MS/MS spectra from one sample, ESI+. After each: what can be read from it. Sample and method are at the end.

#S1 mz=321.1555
55.0547 24 C4H7+; 70.0654 17 C4H8N+; 84.0808 25 C5H10N+; 86.0964 28 C5H12N+; 101.0596 28 C5H9O2+; 135.0667 23 C6H7N4+; 138.0915 14; 168.0652 11; 181.0972 30 C9H13N2O2+; 203.0930 380 C10H11N4O+; 204.0963 39; 220.1166 13; 221.1031 148 C10H13N4O2+; 222.1071 19; 261.1231 12; 303.1460 60 C15H19N4O3+; 304.1497 16; 321.1556 1000 precursor
Result: Formula C15H20N4O4 ([M+H]+), rings plus double bonds: 8. No structure assigned. Elutes at 2.2 min.

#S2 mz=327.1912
70.0654 1000 C4H8N+; 72.0810 266 C4H10N+; 84.0808 308 C5H10N+; 86.0965 406 C5H12N+; 101.0597 233 C5H9O2+; 116.0706 252 C5H10NO2+; 146.0923 283; 169.1335 191 C9H17N2O+; 182.1177 416 C10H16NO2+; 192.1020 358 C11H14NO2+; 210.1125 806 C11H16NO3+; 215.1389 331 C10H19N2O3+; 249.1103 177; 250.0710 207; 292.0816 179; 309.1808 498 C16H25N2O4+; 310.1855 160; 327.1920 964 precursor
Result: Ion formula probably C16H27N2O5+. Elutes at 2.3 min.

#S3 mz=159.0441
55.9348 113; 69.0701 49; 72.9373 76; 90.9476 52; 97.0076 70; 97.0648 132; 97.1012 39; 103.0542 456 C8H7+; 106.9920 120; 113.9638 396; 125.0027 135; 128.9509 157; 131.0493 1000 C9H7O+; 131.9744 145; 132.0526 94; 135.9457 77; 146.9614 44; 159.0440 554 precursor
Result: Ion formula C10H7O2+; adduct and structure open. This ion alone may not settle the call. Elutes at 2.4 min.

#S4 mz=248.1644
55.0547 70 C4H7+; 83.0492 28 C5H7O+; 101.0597 112 C5H9O2+; 124.0871 15; 130.0653 17 C9H8N+; 147.0918 12; 148.1122 401 C10H14N+; 149.1155 49; 151.0755 32 C9H11O2+; 167.1068 14; 179.0704 41; 195.1018 20; 197.0811 19; 197.1175 17; 213.1120 14; 215.0913 54; 215.1277 13; 248.1643 1000 precursor
Result: Ion formula C15H22NO2+; adduct and structure open. Elutes at 2.4 min.

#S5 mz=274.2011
70.0654 1000 C4H8N+; 71.0688 32; 83.0494 36; 86.0966 39; 95.0491 64 C6H7O+; 99.0440 69 C5H7O2+; 101.0599 34; 109.0650 33; 126.0555 33; 131.0496 29; 132.0813 31; 153.0909 98; 158.1179 37; 165.0910 40; 211.1330 56 C12H19O3+; 216.1595 45 C11H22NO3+; 223.1330 31; 241.1069 41
Result: Ion formula C14H28NO4+; adduct and structure open. Class: Carboxylic acids and derivatives. Elutes at 2.3 min.

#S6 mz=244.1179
70.0654 94 C4H8N+; 84.0444 95 C4H6NO+; 86.0964 615 C5H12N+; 95.0491 143 C6H7O+; 99.0440 182 C5H7O2+; 100.0756 116 C5H10NO+; 101.0597 107 C5H9O2+; 109.0648 101 C7H9O+; 135.0806 98 C9H11O+; 138.0916 1000 C8H12NO+; 139.0948 87; 153.0910 98 C9H13O2+; 156.1018 83 C8H14NO2+; 166.0862 550 C9H12NO2+; 184.0970 369 C9H14NO3+; 198.1127 136 C10H16NO3+; 202.1076 360 C9H16NO4+; 211.1329 108
Result: Likely formula C11H17NO5 ([M+H]+, ion C11H18NO5+). Class: Carboxylic acids and derivatives. Elutes at 2.2 min.

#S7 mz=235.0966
86.0964 112; 119.0856 63 C9H11+; 121.0649 65 C8H9O+; 135.0806 78 C9H11O+; 147.0806 487 C10H11O+; 159.0439 140 C10H7O2+; 159.0803 66 C11H11O+; 161.0959 81 C11H13O+; 163.0752 145 C10H11O2+; 171.0802 121 C12H11O+; 173.0961 158 C12H13O+; 175.0755 619 C11H11O2+; 176.0785 100; 189.0910 181 C12H13O2+; 199.0758 104 C13H11O2+; 217.0860 103 C13H13O3+; 217.0974 156; 235.0965 1000 precursor
Result: Level 4: C13H15O4+. Elutes at 2.5 min.

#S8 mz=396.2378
70.0653 46 C4H8N+; 84.0807 33; 86.0964 78 C5H12N+; 100.0756 68 C5H10NO+; 116.0707 43 C5H10NO2+; 128.0708 95 C6H10NO2+; 137.0599 25; 158.1175 27; 161.0960 31; 167.0703 295 C9H11O3+; 203.1071 53 C13H15O2+; 345.1326 28; 378.2272 1000 C21H32NO5+; 379.2304 238; 380.2332 33
Result: Ion formula C21H34NO6+; adduct and structure open. Elutes at 2.2 min.

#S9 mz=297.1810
55.0547 15; 80.0496 59 C5H6N+; 101.0597 36 C5H9O2+; 180.1020 524 C10H14NO2+; 181.1053 67; 197.1287 17; 279.1703 20; 297.1807 1000 precursor
Result: Ion formula probably C15H25N2O4+. This ion alone may not settle the call. Elutes at 2.3 min.

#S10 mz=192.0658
133.1014 32; 146.0602 1000 C9H8NO+; 147.0634 105; 192.0656 107 precursor
Result: Ion formula C10H10NO3+; adduct and structure open. Class: Indoles and derivatives. Possibly formed in the source. Elutes at 2.4 min.

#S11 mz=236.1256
81.0700 40 C6H9+; 86.0965 105 C5H12N+; 99.0440 37 C5H7O2+; 109.0647 36 C7H9O+; 126.1278 63 C8H16N+; 131.0858 41 C10H11+; 133.1012 58 C10H13+; 150.1276 49 C10H16N+; 177.0548 100; 177.0911 36 C11H13O2+; 191.0703 83; 191.1434 58; 195.1495 37; 208.0971 62; 219.0656 53; 219.1015 86; 219.1377 42; 236.1256 1000 precursor
Result: Ion formula C11H19NNaO3+; adduct and structure open. This ion alone may not settle the call. Elutes at 2.7 min.

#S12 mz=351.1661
70.0654 8; 84.0808 15 C5H10N+; 86.0964 20 C5H12N+; 101.0598 14 C5H9O2+; 116.0707 9 C5H10NO2+; 147.0667 16 C7H7N4+; 173.1285 9 C8H17N2O2+; 187.0977 8; 215.0926 114 C11H11N4O+; 216.0963 14; 233.1031 91 C11H13N4O2+; 234.1069 10; 247.1192 9; 251.1137 32 C11H15N4O3+; 315.1450 26 C16H19N4O3+; 333.1555 223 C16H21N4O4+; 334.1587 41; 351.1661 1000 precursor
Result: Likely formula C16H22N4O5 ([M+H]+, ion C16H23N4O5+). Elutes at 2.2 min.

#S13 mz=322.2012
55.0547 47 C4H7+; 101.0597 86 C5H9O2+; 122.0601 285 C7H8NO+; 138.0916 1000 C8H12NO+; 139.0948 48; 150.0550 459 C8H8NO2+; 151.0582 24; 164.0704 51 C9H10NO2+; 168.0655 72 C8H10NO3+; 182.0814 35; 204.1384 128 C13H18NO+; 222.1487 114 C13H20NO2+; 322.2010 409 precursor
Result: Ion formula C18H28NO4+; adduct and structure open. Elutes at 2.6 min.

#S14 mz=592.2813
81.0336 134 C5H5O+; 85.0284 134 C4H5O2+; 87.0440 58 C4H7O2+; 95.0491 114 C6H7O+; 97.0284 328 C5H5O2+; 99.0440 245 C5H7O2+; 109.0285 115 C6H5O2+; 111.0441 91 C6H7O2+; 113.0597 60 C6H9O2+; 125.0598 94 C7H9O2+; 127.0391 152 C6H7O3+; 127.0756 51 C7H11O2+; 141.0548 256 C7H9O3+; 143.0704 100 C7H11O3+; 155.0703 1000 C8H11O3+; 156.0734 81; 159.0651 172 C7H11O4+; 173.0809 97 C8H13O4+
Result: Likely formula C23H42O16 ([M+NH4]+, ion C23H46NO16+). Elutes at 2.3 min.

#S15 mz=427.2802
55.0547 54 C4H7+; 70.0654 154 C4H8N+; 72.0810 118 C4H10N+; 83.0857 118 C6H11+; 84.0808 132 C5H10N+; 86.0965 259 C5H12N+; 116.0707 198 C5H10NO2+; 121.0648 55 C8H9O+; 124.0760 57 C7H10NO+; 126.0915 1000 C7H12NO+; 127.0948 79; 130.0865 55 C6H12NO2+; 136.0762 71 C8H10NO+; 179.1070 58 C11H15O2+; 183.0658 51 C9H11O4+; 196.1337 222 C11H18NO2+; 214.1439 908 C11H20NO3+; 215.1474 135
Result: Ion formula C22H39N2O6+; adduct and structure open. Elutes at 2.7 min.

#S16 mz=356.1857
58.0656 293 C3H8N+; 70.0654 98 C4H8N+; 72.0810 498 C4H10N+; 84.0808 28 C5H10N+; 86.0601 25 C4H8NO+; 86.0965 60 C5H12N+; 88.0756 65 C4H10NO+; 98.0965 22 C6H12N+; 116.0708 27 C5H10NO2+; 126.0915 25 C7H12NO+; 214.1073 52 C10H16NO4+; 232.1179 50; 257.1175 29 C16H17O3+; 280.1087 52 C18H16O3+•; 285.1116 33 C17H17O4+; 296.1039 42; 311.1275 37 C19H19O4+; 356.1855 1000 precursor
Result: Ion formula C21H26NO4+; adduct and structure open. Elutes at 2.5 min.

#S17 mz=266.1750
55.0547 10 C4H7+; 70.0654 10 C4H8N+; 84.0808 9 C5H10N+; 100.0756 9 C5H10NO+; 101.0597 17 C5H9O2+; 106.0651 9 C7H8N+; 120.0810 15 C8H10N+; 144.0809 9 C10H10N+; 166.1227 40 C10H16NO+; 176.1435 18 C12H18N+; 190.0863 43; 204.1384 108 C13H18NO+; 205.1423 12; 222.1488 19 C13H20NO2+; 230.0812 16; 248.1281 9; 249.1116 9; 266.1749 1000 precursor
Result: Ion formula C15H24NO3+; adduct and structure open. Elutes at 2.3 min.

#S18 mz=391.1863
55.0547 42 C4H7+; 57.0703 54 C4H9+; 70.0654 38 C4H8N+; 71.0858 55 C5H11+; 84.0808 33 C5H10N+; 86.0965 51 C5H12N+; 101.0597 47 C5H9O2+; 104.0528 30; 116.0707 28 C5H10NO2+; 120.0809 33 C8H10N+; 149.0234 448 C8H5O3+; 150.0267 47; 167.0340 43 C8H7O4+; 173.0712 25 C10H9N2O+; 273.1231 305 C15H17N2O3+; 274.1266 58; 291.1337 79 C15H19N2O4+; 391.1861 1000 precursor
Result: Formula only (level 4): C20H26N2O6, [M+H]+. Elutes at 2.5 min.

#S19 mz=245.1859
86.0965 1000 C5H12N+; 87.0998 50; 95.0491 71 C6H7O+; 99.0440 132 C5H7O2+; 109.0649 76 C7H9O+; 124.0872 64; 135.0806 72 C9H11O+; 138.0916 151; 139.0949 71; 153.0911 86 C9H13O2+; 166.0863 75; 167.1066 55 C10H15O2+; 184.0970 62; 193.1226 71; 202.1076 52; 211.0965 70; 211.1330 84; 245.1858 70 precursor
Result: Likely formula C12H24N2O3 ([M+H]+, ion C12H25N2O3+). Class: Carboxylic acids and derivatives. Elutes at 2.2 min.

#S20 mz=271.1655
70.0653 49 C4H8N+; 81.0699 33 C6H9+; 84.0808 39 C5H10N+; 86.0964 87 C5H12N+; 99.0440 38 C5H7O2+; 100.0755 33 C5H10NO+; 101.0596 31 C5H9O2+; 113.0708 41 C5H9N2O+; 126.0915 37 C7H12NO+; 136.0760 39 C8H10NO+; 154.0861 45 C8H12NO2+; 173.0960 34 C12H13O+; 191.1067 35 C12H15O2+; 219.1014 43; 225.1594 132 C12H21N2O2+; 237.1122 55; 255.1225 36; 271.1649 1000 precursor
Result: Ion formula C13H23N2O4+; adduct and structure open. This ion alone may not settle the call. Elutes at 2.3 min.

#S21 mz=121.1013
55.0547 35 C4H7+; 56.9652 139; 67.0545 352 C5H7+; 70.0128 177; 79.0180 674; 79.0543 697 C6H7+; 80.0577 44; 81.0699 31; 88.0231 303; 91.0541 50 C7H7+; 93.0698 823 C7H9+; 94.0731 63; 95.0491 65; 95.0855 30; 100.0244 51; 105.0334 24; 105.0699 70 C8H9+; 121.1013 1000 precursor
Result: Ion formula C9H13+; adduct and structure open. Elutes at 2.6 min.

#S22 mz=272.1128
83.0856 88 C6H11+; 125.0962 90 C8H13O+; 126.0915 227; 149.0233 67 C8H5O3+; 159.0805 98 C11H11O+; 173.0962 65; 177.0546 214 C10H9O3+; 191.0704 383 C11H11O3+; 209.0810 1000 C11H13O4+; 210.0842 122; 219.0651 391 C12H11O4+; 219.1014 90; 220.0689 67; 226.1071 75 C11H16NO4+; 237.0757 390 C12H13O5+; 237.1118 93; 237.1483 67; 244.1177 77 C11H18NO5+
Result: Ion formula C12H18NO6+; adduct and structure open. Elutes at 2.7 min.

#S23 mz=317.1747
119.0857 235 C9H11+; 121.0649 526 C8H9O+; 131.0858 253 C10H11+; 135.0442 205 C8H7O2+; 145.1014 248 C11H13+; 147.0806 798 C10H11O+; 159.0805 224 C11H11O+; 161.0961 228 C11H13O+; 171.0805 351 C12H11O+; 173.0963 237 C12H13O+; 223.1119 186 C16H15O+; 237.1273 625 C17H17O+; 239.1430 418 C17H19O+; 255.1378 442 C17H19O2+; 263.1429 578 C19H19O+; 281.1535 1000 C19H21O2+; 282.1568 253; 299.1640 189 C19H23O3+
Result: Likely formula C19H24O4 ([M+H]+, ion C19H25O4+). Class: Steroids and steroid derivatives. Elutes at 2.7 min.

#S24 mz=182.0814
72.9373 48; 90.9477 27; 95.0491 33; 113.9638 546; 121.1013 28; 123.0441 31; 123.0806 31; 131.9745 129; 136.0760 790 C8H10NO+; 137.0793 71; 137.0963 23; 141.9588 134; 159.9691 91; 164.0705 1000 C9H10NO2+; 165.0740 113; 165.0910 25
Result: Likely formula C9H11NO3 ([M+H]+, ion C9H12NO3+). Elutes at 2.7 min.

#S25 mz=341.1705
55.0547 44 C4H7+; 70.0654 9 C4H8N+; 83.0492 14 C5H7O+; 101.0597 54 C5H9O2+; 123.0553 16 C6H7N2O+; 177.1024 12 C10H13N2O+; 180.0657 16 C9H10NO3+; 187.0869 29 C11H11N2O+; 198.0766 14 C9H12NO4+; 205.0972 141 C11H13N2O2+; 206.1009 18; 223.1073 13 C11H15N2O3+; 241.1181 91 C11H17N2O4+; 242.1202 15; 287.1390 9 C16H19N2O3+; 296.1967 14; 323.1613 12 C16H23N2O5+; 341.1704 1000 precursor
Result: Likely formula C16H24N2O6 ([M+H]+, ion C16H25N2O6+). Elutes at 2.2 min.

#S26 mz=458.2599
70.0653 149; 72.0809 252; 81.0335 136 C5H5O+; 84.0808 102; 86.0964 391; 87.0440 77 C4H7O2+; 95.0491 103 C6H7O+; 97.0285 103 C5H5O2+; 99.0440 230 C5H7O2+; 111.0441 101 C6H7O2+; 113.0597 71 C6H9O2+; 116.0707 116; 129.1024 73; 141.0547 117 C7H9O3+; 143.0704 84 C7H11O3+; 155.0702 1000 C8H11O3+; 173.0809 203 C8H13O4+; 199.0965 70 C10H15O4+
Result: Ion formula C19H40NO11+; adduct and structure open. Class: Organooxygen compounds. Elutes at 2.3 min.

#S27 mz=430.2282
72.0810 41; 75.0442 44 C3H7O2+; 81.0336 88 C5H5O+; 86.0965 77; 95.0491 123 C6H7O+; 97.0284 30; 99.0440 195 C5H7O2+; 109.0285 36; 111.0441 54 C6H7O2+; 113.0597 44 C6H9O2+; 120.0445 57; 125.0599 91 C7H9O2+; 127.0755 79 C7H11O2+; 141.0549 71 C7H9O3+; 155.0703 1000 C8H11O3+; 156.0736 88; 173.0810 132 C8H13O4+; 205.1071 40
Result: Likely formula C17H32O11 ([M+NH4]+, ion C17H36NO11+). Class: Organooxygen compounds. Elutes at 2.2 min.

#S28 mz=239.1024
55.0547 56 C4H7+; 99.0440 50 C5H7O2+; 101.0598 122 C5H9O2+; 122.0237 99 C6H4NO2+; 123.0804 34; 126.0551 114 C6H8NO2+; 159.0440 759 C10H7O2+; 160.0473 54; 163.0753 38; 187.0392 37; 194.0817 50 C10H12NO3+; 194.1179 36; 197.0923 68 C9H13N2O3+; 205.0497 188; 221.0919 39; 222.0760 1000 C11H12NO4+; 223.0793 109; 239.1025 71 precursor
Result: Ion formula C11H15N2O4+; adduct and structure open. Elutes at 2.3 min.

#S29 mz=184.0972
74.0603 52 C3H8NO+; 81.0700 66 C6H9+; 95.0855 107 C7H11+; 96.0807 51 C6H10N+; 99.0441 49 C5H7O2+; 100.0756 54 C5H10NO+; 110.0601 136 C6H8NO+; 114.1278 57; 121.1014 51; 123.0805 88 C8H11O+; 124.0759 1000 C7H10NO+; 125.0792 81; 125.0962 48 C8H13O+; 138.0916 324 C8H12NO+; 156.1019 63 C8H14NO2+; 166.0863 336 C9H12NO2+; 168.1019 129; 184.0971 519 precursor
Result: Likely formula C9H13NO3 ([M+H]+, ion C9H14NO3+). Elutes at 2.4 min.
Chance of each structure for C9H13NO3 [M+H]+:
  CC1(C)OC(=O)C2C(=O)NCCC21 (7%)
  O=C(O)CC12CCCN1C(=O)CC2 (in silico) (4%)
  not listed (89%)

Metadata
Source: Homo sapiens
Instrument: Q Exactive
Material: stool
Method: positive mode, Q Exactive
Clinical group: schizophrenia
Dataset: Schizophrenia and aging study
Accession: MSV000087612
